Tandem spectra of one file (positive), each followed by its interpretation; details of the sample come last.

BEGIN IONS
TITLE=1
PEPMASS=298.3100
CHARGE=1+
57.0707 9 C4H9+
60.0450 12 C2H6NO+
67.0548 3 C5H7+
71.0862 4 C5H11+
81.0703 4 C6H9+
95.0858 4 C7H11+
97.1017 2 C7H13+
274.9676 3
279.2315 8
298.3101 100 C19H40NO+ precursor
END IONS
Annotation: Composition C19H40NO+; not identified further. RT 478 s.

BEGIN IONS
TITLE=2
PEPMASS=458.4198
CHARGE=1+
57.0707 9 C4H9+
71.0861 12 C5H11+
72.0814 18 C4H10N+
81.0704 9 C6H9+
98.0968 25 C6H12N+
118.0863 13 C5H12NO2+
156.1381 29 C9H18NO+
174.1486 80 C9H20NO2+
325.3100 28 C21H41O2+
458.4199 100 C27H56NO4+ precursor
END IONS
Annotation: Composition C27H56NO4+; not identified further. Likely class: Fatty Acyls. RT 484 s.

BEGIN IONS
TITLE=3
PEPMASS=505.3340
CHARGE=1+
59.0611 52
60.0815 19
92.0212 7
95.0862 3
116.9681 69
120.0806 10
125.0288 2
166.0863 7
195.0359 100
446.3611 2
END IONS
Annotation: No annotation. RT 484 s.

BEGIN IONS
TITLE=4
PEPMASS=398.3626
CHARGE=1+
55.0551 4
57.0707 3
71.0861 3
72.0814 100 C4H10N+
81.0704 3
95.0860 4
118.0863 55 C5H12NO2+
132.1018 11 C6H14NO2+
352.3572 2
398.3622 8 C24H48NO3+ precursor
END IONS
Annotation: Composition C24H48NO3+; not identified further. Likely class: Carboxylic acids and derivatives. RT 490 s.

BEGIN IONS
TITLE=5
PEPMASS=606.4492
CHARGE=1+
60.0815 6 C3H10N+
86.0969 32 C5H12N+
92.0218 4
104.1073 81 C5H14NO+
124.9997 16 C2H6O4P+
184.0731 100 C5H15NO4P+
217.0176 17
218.0209 7
588.4362 6
606.4480 43 C32H65NO7P+ precursor
END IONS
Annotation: lysophosphatidylcholine; LPC 24:1; C32H64NO7P; [M+H]+. RT 490 s.

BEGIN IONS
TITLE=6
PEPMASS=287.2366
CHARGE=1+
69.0706 26 C5H9+
81.0704 15 C6H9+
83.0862 36 C6H11+
95.0860 12 C7H11+
107.0493 37 C7H7O+
109.1015 43 C8H13+
135.0804 100 C9H11O+
149.0959 23 C10H13O+
175.1116 16 C12H15O+
287.2365 55 C20H31O+ precursor
END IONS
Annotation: Composition C20H31O+; not identified further. RT 491 s.

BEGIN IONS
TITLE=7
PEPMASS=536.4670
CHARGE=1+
60.0815 16 C3H10N+
67.0550 4 C5H7+
69.0705 11 C5H9+
81.0705 5 C6H9+
83.0861 7 C6H11+
85.0289 100 C4H5O2+
95.0862 6 C7H11+
97.1016 3
299.0609 8
536.4672 71 C33H62NO4+ precursor
END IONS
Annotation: [M+H]+ of CAR 26:2, C33H61NO4. RT 493 s.

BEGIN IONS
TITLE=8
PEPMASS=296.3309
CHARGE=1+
55.0550 5 C4H7+
57.0706 12 C4H9+
67.0549 5 C5H7+
69.0706 16 C5H9+
71.0861 5 C5H11+
81.0704 4 C6H9+
83.0860 10 C6H11+
85.1018 4 C6H13+
95.0856 4 C7H11+
296.3308 100 C20H42N+ precursor
END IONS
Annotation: Composition C20H42N+; not identified further. RT 499 s.

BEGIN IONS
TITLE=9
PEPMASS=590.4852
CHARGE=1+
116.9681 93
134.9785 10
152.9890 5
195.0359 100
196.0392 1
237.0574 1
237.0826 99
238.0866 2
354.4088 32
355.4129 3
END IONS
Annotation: Unassigned. RT 507 s.

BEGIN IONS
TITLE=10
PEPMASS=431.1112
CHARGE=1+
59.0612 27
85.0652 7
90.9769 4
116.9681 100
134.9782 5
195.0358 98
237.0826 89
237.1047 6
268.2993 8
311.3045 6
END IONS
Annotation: Unknown. RT 508 s.

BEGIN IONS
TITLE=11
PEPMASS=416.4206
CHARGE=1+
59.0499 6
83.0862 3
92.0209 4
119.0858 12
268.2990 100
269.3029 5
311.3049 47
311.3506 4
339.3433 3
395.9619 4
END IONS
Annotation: No confident match or formula. RT 510 s.

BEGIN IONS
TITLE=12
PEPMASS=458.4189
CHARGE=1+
57.0705 10 C4H9+
71.0861 9 C5H11+
81.0704 7 C6H9+
92.0240 4
98.0968 31 C6H12N+
116.1072 6 C6H14NO+
156.1383 22 C9H18NO+
174.1487 83 C9H20NO2+
325.3096 30
458.4201 100 C27H56NO4+ precursor
END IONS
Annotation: Composition C27H56NO4+; not identified further. Likely class: Fatty Acyls. RT 514 s.

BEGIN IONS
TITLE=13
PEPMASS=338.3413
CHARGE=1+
57.0707 18 C4H9+
69.0705 30 C5H9+
71.0862 15 C5H11+
81.0704 15 C6H9+
83.0860 30 C6H11+
95.0859 17 C7H11+
97.1016 27 C7H13+
135.1167 11 C10H15+
321.3146 22
338.3411 100 C22H44NO+ precursor
END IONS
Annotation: Composition C22H44NO+; not identified further. Likely class: Fatty Acyls. May be an in-source fragment. RT 518 s.

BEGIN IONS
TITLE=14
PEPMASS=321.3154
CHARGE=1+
57.0706 16 C4H9+
69.0706 33 C5H9+
81.0705 26 C6H9+
83.0859 20 C6H11+
95.0859 23 C7H11+
97.1014 25 C7H13+
109.1014 17 C8H13+
149.0228 12
303.3038 13
321.3148 100 C22H41O+ precursor
END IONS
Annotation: Composition C22H41O+; not identified further. Likely class: Fatty Acyls. May be an in-source fragment. RT 520 s.

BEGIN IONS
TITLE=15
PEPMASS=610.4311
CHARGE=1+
85.0289 58 C4H5O2+
95.0132 17 C5H3O2+
113.0235 49 C5H5O3+
131.0338 22 C5H7O4+
137.0596 27 C8H9O2+
155.0335 100 C7H7O4+
161.0595 17 C10H9O2+
173.0441 53 C7H9O5+
403.3562 19
557.3840 16 C34H53O6+ loss of 2 H2O + NH3
END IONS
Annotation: C34H60NO8+; most likely C34H56O8 as [M+NH4]+. No structure assigned. RT 523 s.

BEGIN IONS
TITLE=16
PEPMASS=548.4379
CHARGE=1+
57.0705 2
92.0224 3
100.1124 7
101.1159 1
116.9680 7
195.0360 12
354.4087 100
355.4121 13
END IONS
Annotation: Unknown. RT 525 s.

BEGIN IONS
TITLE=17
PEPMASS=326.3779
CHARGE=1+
57.0707 18 C4H9+
71.0862 20 C5H11+
85.1016 12 C6H13+
98.9844 2
282.3153 2 C19H40N+ loss of C3H8
283.3183 1
326.3774 100 C22H48N+ precursor
END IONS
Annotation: Composition C22H48N+; not identified further. Likely class: Organonitrogen compounds. RT 527 s.

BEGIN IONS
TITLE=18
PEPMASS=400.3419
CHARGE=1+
60.0451 9 C2H6NO+
74.0606 8 C3H8NO+
85.0653 9 C5H9O+
96.0813 4 C6H10N+
100.0761 5 C5H10NO+
204.1228 11 C9H18NO4+
270.2794 4 C17H36NO+
306.3150 11
324.3250 4
400.3415 100 C23H46NO4+ precursor
END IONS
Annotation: Composition C23H46NO4+; not identified further. RT 527 s.

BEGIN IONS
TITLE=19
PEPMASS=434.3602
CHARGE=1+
57.0707 11 C4H9+
71.0862 20 C5H11+
85.1017 17 C6H13+
92.0214 3
100.0763 1 C5H10NO+
149.0231 18
150.0269 3
154.0837 1 C6H13NNaO2+
239.0007 1
434.3600 100 C25H49NNaO3+ precursor
END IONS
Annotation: C25H49NNaO3+; most likely C25H49NO3 as [M+Na]+. No structure assigned. Likely class: Carboxylic acids and derivatives. This ion alone may not settle the call. RT 528 s.

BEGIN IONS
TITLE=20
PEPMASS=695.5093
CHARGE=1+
56.9387 4
71.0736 6
86.0969 50 C5H12N+
146.9815 48 C2H5NaO4P+
472.4501 5 C30H59NNaO+
512.4433 94 C32H59NNaO2+
513.4464 14
636.4352 41
637.4387 6
695.5085 100 C37H73N2NaO6P+ precursor
END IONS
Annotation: C37H73N2NaO6P+; most likely C37H73N2O6P as [M+Na]+. No structure assigned. Likely class: Sphingolipids. RT 529 s.

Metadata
Organism: Homo sapiens
Mass spectrometer: Q-Exactive MS
Study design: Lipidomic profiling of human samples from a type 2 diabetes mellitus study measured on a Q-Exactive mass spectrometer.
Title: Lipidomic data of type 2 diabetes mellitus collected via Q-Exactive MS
